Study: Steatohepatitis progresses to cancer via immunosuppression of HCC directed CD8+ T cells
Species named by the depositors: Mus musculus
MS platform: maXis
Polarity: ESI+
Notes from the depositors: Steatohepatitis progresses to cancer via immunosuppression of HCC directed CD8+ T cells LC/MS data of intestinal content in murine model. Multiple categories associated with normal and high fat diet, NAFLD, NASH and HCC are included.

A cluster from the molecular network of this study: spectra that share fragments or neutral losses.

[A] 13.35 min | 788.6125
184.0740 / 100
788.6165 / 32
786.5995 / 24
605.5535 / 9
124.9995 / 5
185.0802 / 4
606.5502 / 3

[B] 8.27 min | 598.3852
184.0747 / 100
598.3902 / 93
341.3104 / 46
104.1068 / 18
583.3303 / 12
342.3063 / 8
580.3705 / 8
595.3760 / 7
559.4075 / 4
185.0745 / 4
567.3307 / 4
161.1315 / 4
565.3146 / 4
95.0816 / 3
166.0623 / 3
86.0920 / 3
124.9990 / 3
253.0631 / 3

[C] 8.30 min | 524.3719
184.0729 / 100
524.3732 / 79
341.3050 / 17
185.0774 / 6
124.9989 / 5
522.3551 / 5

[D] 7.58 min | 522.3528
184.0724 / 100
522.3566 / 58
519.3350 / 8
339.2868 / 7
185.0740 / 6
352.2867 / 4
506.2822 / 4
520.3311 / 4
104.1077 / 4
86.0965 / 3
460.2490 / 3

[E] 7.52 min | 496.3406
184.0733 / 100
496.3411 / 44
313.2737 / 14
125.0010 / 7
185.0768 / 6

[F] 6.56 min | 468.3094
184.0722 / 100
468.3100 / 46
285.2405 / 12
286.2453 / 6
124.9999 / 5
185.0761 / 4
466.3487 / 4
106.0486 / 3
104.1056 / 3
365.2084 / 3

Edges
C - E: 28.0313 (+C2H4)
A - C: 264.2405 (+C18H32O)
C - F: 56.0625 (+C4H8)
C - D: 2.0192 (+H2)
B - C: 74.0132 (+C6H2)

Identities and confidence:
C: Main product ions: 184.0729 C5H15NO4P+, 124.9989 C2H6O4P+. Lipid LPC 18:0 (C26H54NO7P, [M+H]+), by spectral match. The spectrum does not separate it from LPC 18:0 or its isomer PC O-18:0. (lysophosphatidylcholine)
E: The ion is C24H51NO7P+. Class: Glycerophospholipids.
A: C44H87NO8P+; most likely C44H86NO8P as [M+H]+. No structure assigned. Class: Glycerophospholipids.
F: lysophosphatidylcholine; LPC 14:0; C22H46NO7P; [M+H]+.
D: [M+H]+ of LPC 18:1, C26H52NO7P (rule-based lipid annotation).
B: lysophosphatidylcholine; LPC 24:5; C32H56NO7P; [M+H]+. Double-bond position and branching are not determined.
